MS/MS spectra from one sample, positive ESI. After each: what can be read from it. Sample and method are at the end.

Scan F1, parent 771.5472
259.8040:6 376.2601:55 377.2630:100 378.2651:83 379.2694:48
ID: Unassigned. It comes off at 9.4 min.

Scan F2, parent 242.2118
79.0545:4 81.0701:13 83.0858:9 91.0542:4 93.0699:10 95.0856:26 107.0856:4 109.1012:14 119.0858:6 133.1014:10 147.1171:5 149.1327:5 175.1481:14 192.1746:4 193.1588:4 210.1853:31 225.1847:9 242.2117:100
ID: Composition C14H28NO2+; not identified further. Estimated probability 1.00. It comes off at 9.2 min.
Fragment ions: m/z 242.2117 precursor; m/z 225.1847 C14H25O2+ loss of NH3; m/z 210.1853 C13H24NO+ loss of CH4O; m/z 193.1588 C13H21O+ loss of CH7NO; m/z 192.1746 C13H22N+ loss of CH6O2; m/z 175.1481 C13H19+ loss of CH9NO2; m/z 149.1327 C11H17+ loss of C3H11NO2; m/z 147.1171 C11H15+ loss of C3H13NO2; m/z 133.1014 C10H13+; m/z 119.0858 C9H11+; m/z 109.1012 C8H13+; m/z 107.0856 C8H11+; m/z 95.0856 C7H11+; m/z 93.0699 C7H9+; m/z 91.0542 C7H7+; m/z 83.0858 C6H11+; m/z 81.0701 C6H9+; m/z 79.0545 C6H7+

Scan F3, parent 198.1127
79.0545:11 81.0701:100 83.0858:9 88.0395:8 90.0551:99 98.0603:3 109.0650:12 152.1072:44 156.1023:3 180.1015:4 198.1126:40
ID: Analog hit: 3,4,5,6-Tetrahydrohippuric acid | O=C(O)C=NC(=O)C1CCCCC1 | [M+H]+ | delta +14.0157 | +CH2. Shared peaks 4, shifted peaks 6. Formula C10H15NO3, [M+H]+. Probably one more CH2 (methylated form or homolog); the site is not known. The formula is firmer than the structure. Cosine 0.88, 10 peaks. It comes off at 8.0 min.
Fragment ions: m/z 198.1126 precursor; m/z 180.1015 C10H14NO2+ loss of H2O; m/z 156.1023 C8H14NO2+ loss of C2H2O; m/z 152.1072 C9H14NO+ loss of CH2O2; m/z 109.0650 C7H9O+ loss of C3H7NO2; m/z 90.0551 C3H8NO2+; m/z 88.0395 C3H6NO2+; m/z 83.0858 C6H11+; m/z 81.0701 C6H9+; m/z 79.0545 C6H7+

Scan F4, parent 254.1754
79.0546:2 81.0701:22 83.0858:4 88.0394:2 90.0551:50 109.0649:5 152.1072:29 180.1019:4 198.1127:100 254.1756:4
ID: Composition C14H24NO3+; not identified further. Likely class: Carboxylic acids and derivatives. Estimated probability 1.00. It comes off at 8.0 min.
Structure candidates, most likely first: CC(NC(=O)CC1(O)CCCC1)C(=O)OC(C)(C)C as [M+H-H2O]+ (in silico) 7%; tert-butyl (2R)-2-(hept-6-ynoylamino)propanoate, C#CCCCCC(=O)NC(C)C(=O)OC(C)(C)C as [M+H]+ 5%; not listed 88%
Fragment ions: m/z 254.1756 precursor; m/z 198.1127 C10H16NO3+ loss of C4H8; m/z 152.1072 C9H14NO+; m/z 109.0649 C7H9O+; m/z 90.0551 C3H8NO2+; m/z 81.0701 C6H9+

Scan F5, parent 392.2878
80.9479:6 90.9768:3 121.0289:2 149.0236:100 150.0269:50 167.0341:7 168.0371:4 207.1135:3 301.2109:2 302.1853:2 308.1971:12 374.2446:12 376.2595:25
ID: Unassigned. It comes off at 9.4 min.

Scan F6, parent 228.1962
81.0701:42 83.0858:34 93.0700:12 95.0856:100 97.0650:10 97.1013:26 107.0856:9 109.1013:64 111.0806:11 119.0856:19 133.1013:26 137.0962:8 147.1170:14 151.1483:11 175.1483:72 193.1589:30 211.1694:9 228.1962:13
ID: Composition C13H26NO2+; not identified further. Estimated probability 1.00. It comes off at 9.2 min.
Fragment ions: m/z 228.1962 precursor; m/z 211.1694 C13H23O2+ loss of NH3; m/z 193.1589 C13H21O+ loss of H2O + NH3; m/z 175.1483 C13H19+ loss of 2 H2O + NH3; m/z 151.1483 C11H19+ loss of C2H7NO2; m/z 147.1170 C11H15+ loss of C2H11NO2; m/z 133.1013 C10H13+ loss of C3H13NO2; m/z 119.0856 C9H11+; m/z 111.0806 C7H11O+; m/z 109.1013 C8H13+; m/z 107.0856 C8H11+; m/z 97.1013 C7H13+; m/z 97.0650 C6H9O+; m/z 95.0856 C7H11+; m/z 93.0700 C7H9+; m/z 83.0858 C6H11+; m/z 81.0701 C6H9+

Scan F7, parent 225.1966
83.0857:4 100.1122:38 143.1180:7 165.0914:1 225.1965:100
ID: [M+H]+ of C13H24N2O: Dicyclohexylurea, O=C(NC1CCCCC1)NC1CCCCC1. Likely class: Organic carbonic acids and derivatives. Estimated probability 0.97. It comes off at 8.4 min.
Structure candidates for C13H24N2O [M+H]+, most likely first: Dicyclohexylurea, O=C(NC1CCCCC1)NC1CCCCC1 97%; not listed 3%
Fragment ions: m/z 225.1965 precursor; m/z 143.1180 C7H15N2O+ loss of C6H10; m/z 100.1122 C6H14N+; m/z 83.0857 C6H11+

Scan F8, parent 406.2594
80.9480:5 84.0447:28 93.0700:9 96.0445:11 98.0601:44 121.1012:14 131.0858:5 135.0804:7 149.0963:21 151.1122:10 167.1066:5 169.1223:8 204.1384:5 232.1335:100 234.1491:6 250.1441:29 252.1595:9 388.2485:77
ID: Likely formula C23H35NO5 ([M+H]+, ion C23H36NO5+). Estimated probability 0.84. It comes off at 8.6 min.
Fragment ions: m/z 388.2485 C23H34NO4+ loss of H2O; m/z 252.1595 C14H22NO3+; m/z 250.1441 C14H20NO3+; m/z 234.1491 C14H20NO2+; m/z 232.1335 C14H18NO2+; m/z 204.1384 C13H18NO+; m/z 169.1223 C10H17O2+; m/z 167.1066 C10H15O2+; m/z 151.1122 C10H15O+; m/z 149.0963 C10H13O+; m/z 135.0804 C9H11O+; m/z 131.0858 C10H11+; m/z 98.0601 C5H8NO+; m/z 96.0445 C5H6NO+; m/z 93.0700 C7H9+; m/z 84.0447 C4H6NO+

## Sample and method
Mass spectrometer: Q Exactive
Sample metadata: run type: standard; material: 7'-COOH-L-NGG; method: Q Exactive
Dataset: 220420 PcuspJA EnvMetabOrbi
